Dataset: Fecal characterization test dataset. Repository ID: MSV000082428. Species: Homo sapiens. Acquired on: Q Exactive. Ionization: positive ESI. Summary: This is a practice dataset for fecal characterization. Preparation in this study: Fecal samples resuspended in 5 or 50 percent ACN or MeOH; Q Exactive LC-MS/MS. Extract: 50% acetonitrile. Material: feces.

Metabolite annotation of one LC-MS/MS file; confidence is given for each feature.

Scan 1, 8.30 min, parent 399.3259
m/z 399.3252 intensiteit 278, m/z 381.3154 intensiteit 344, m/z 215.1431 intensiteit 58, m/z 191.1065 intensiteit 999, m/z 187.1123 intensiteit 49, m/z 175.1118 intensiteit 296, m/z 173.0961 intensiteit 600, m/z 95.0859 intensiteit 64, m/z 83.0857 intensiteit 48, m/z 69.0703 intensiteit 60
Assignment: Ion C27H43O2+, likely [M+H]+ of C27H42O2; structure open. Class: Steroids and steroid derivatives. Confidence 0.91.
Structure candidates for C27H42O2 [M+H]+, most likely first: CC(C)CCCC(C)C1CCC2C3=C(CCC21C)C1(C)CCC(O)CC1=CC3=O 0.44; CC1=C(C=CC2=CCCC3(C)C2CCC3C(C)CCCC(C)C)CC(O)CC1=O 0.06; other 0.50
Peaks: m/z 69.0703 C5H9+; m/z 83.0857 C6H11+; m/z 95.0859 C7H11+; m/z 173.0961 C12H13O+; m/z 175.1118 C12H15O+; m/z 187.1123 C13H15O+; m/z 191.1065 C12H15O2+; m/z 215.1431 C15H19O+; m/z 381.3154 C27H41O+ (H2O lost); m/z 399.3252 precursor

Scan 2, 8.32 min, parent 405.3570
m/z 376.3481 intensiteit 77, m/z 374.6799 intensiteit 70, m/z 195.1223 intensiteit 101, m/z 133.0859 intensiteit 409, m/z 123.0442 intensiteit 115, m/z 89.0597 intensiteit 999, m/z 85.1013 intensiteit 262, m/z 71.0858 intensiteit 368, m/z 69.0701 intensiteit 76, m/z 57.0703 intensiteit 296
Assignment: Ion C23H49O5+, likely [M+H]+ of C23H48O5; structure open. Class: Organooxygen compounds. Confidence 0.95.
Structure candidates for C23H48O5 [M+H]+, most likely first: 2-[2-[2-(2-pentadecoxyethoxy)ethoxy]ethoxy]ethanol, CCCCCCCCCCCCCCCOCCOCCOCCOCCO 0.30; CC(C)CCCC(C)CCCC(C)CCOCCOCCOCCOCCO 0.04; other 0.66
Peaks: m/z 57.0703 C4H9+; m/z 69.0701 C5H9+; m/z 71.0858 C5H11+; m/z 85.1013 C6H13+; m/z 195.1223 C8H19O5+

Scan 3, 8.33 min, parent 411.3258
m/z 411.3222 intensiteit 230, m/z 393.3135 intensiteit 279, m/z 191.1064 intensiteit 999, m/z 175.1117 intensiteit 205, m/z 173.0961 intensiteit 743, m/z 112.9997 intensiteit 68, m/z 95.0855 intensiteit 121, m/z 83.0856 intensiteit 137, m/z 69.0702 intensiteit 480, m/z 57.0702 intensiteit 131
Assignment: The ion is C28H43O2+. Class: Steroids and steroid derivatives. Confidence 1.00.
Structure candidates, most likely first: Ergosterol peroxide, CC(C)C(C)C=CC(C)C1CCC2C1(C)CCC1C23C=CC2(CC(O)CCC12C)OO3 as [M+H-H2O]+ 0.26; C=C(CCC(C)C1CCC2C3=C(CCC21C)C1(C)CCC(O)CC1=CC3=O)C(C)C as [M+H]+ (in silico) 0.12; other 0.62
Peaks: m/z 57.0702 C4H9+; m/z 69.0702 C5H9+; m/z 83.0856 C6H11+; m/z 95.0855 C7H11+; m/z 173.0961 C12H13O+; m/z 175.1117 C12H15O+; m/z 191.1064 C12H15O2+; m/z 393.3135 C28H41O+ (H2O lost); m/z 411.3222 precursor

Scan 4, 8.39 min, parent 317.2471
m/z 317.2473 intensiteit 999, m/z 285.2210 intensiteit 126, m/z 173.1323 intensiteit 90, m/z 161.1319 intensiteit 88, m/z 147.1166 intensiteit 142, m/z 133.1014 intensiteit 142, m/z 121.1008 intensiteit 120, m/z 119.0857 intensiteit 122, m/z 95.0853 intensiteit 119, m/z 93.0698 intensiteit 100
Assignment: The ion is C21H33O2+. Confidence 0.99.
Peaks: m/z 93.0698 C7H9+; m/z 95.0853 C7H11+; m/z 119.0857 C9H11+; m/z 121.1008 C9H13+; m/z 133.1014 C10H13+; m/z 147.1166 C11H15+; m/z 161.1319 C12H17+; m/z 173.1323 C13H17+; m/z 285.2210 C20H29O+ (CH4O lost); m/z 317.2473 precursor

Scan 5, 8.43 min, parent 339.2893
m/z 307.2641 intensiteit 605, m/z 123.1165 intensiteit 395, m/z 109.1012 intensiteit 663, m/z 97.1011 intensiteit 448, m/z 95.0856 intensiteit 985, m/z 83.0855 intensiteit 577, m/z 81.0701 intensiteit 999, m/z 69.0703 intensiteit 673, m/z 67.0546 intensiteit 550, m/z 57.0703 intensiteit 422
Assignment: The ion is C21H39O3+. Class: Glycerolipids. Confidence 1.00.
Peaks: m/z 57.0703 C4H9+; m/z 67.0546 C5H7+; m/z 69.0703 C5H9+; m/z 81.0701 C6H9+; m/z 83.0855 C6H11+; m/z 95.0856 C7H11+; m/z 97.1011 C7H13+; m/z 109.1012 C8H13+; m/z 123.1165 C9H15+; m/z 307.2641 C20H35O2+ (CH4O lost)

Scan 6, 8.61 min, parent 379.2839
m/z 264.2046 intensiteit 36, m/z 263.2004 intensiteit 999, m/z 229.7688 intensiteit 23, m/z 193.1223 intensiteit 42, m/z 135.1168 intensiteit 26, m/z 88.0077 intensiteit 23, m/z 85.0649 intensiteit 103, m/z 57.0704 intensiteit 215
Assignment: Best ion formula, uncertain: C23H39O4+. Confidence 0.68.
Peaks: m/z 57.0704 C4H9+; m/z 85.0649 C5H9O+; m/z 193.1223 C12H17O2+; m/z 263.2004 C17H27O2+

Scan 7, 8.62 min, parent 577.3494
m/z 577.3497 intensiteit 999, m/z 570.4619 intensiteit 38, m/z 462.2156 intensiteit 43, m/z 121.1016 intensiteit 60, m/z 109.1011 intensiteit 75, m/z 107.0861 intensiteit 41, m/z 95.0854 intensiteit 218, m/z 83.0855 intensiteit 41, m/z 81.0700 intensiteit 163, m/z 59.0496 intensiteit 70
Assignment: The ion is C34H50NaO6+. This ion alone may not settle the call. Confidence 0.90.
Peaks: m/z 59.0496 C3H7O+; m/z 81.0700 C6H9+; m/z 83.0855 C6H11+; m/z 95.0854 C7H11+; m/z 107.0861 C8H11+; m/z 109.1011 C8H13+; m/z 121.1016 C9H13+; m/z 577.3497 precursor

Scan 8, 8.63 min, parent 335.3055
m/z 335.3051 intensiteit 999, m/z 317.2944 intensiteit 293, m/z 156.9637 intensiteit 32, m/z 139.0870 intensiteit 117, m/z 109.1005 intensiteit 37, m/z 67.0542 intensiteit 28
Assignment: The ion is C21H39N2O+. Confidence 0.98.
Structure candidates for C21H38N2O [M+H]+, most likely first: 1-(4,5-dihydroimidazol-1-yl)octadec-9-en-1-one, CCCCCCCCC=CCCCCCCCC(=O)N1C=NCC1 0.11; N-(2-cyanoethyl)octadec-9-enamide, CCCCCCCCC=CCCCCCCCC(=O)NCCC#N 0.07; 1-(1H-imidazol-5-yl)-2-tetradecylcyclobutan-1-ol, CCCCCCCCCCCCCCC1CCC1(O)c1cnc[nH]1 0.07; other 0.75
Peaks: m/z 67.0542 C5H7+; m/z 109.1005 C8H13+; m/z 139.0870 C7H11N2O+; m/z 317.2944 C21H37N2+ (H2O lost); m/z 335.3051 precursor
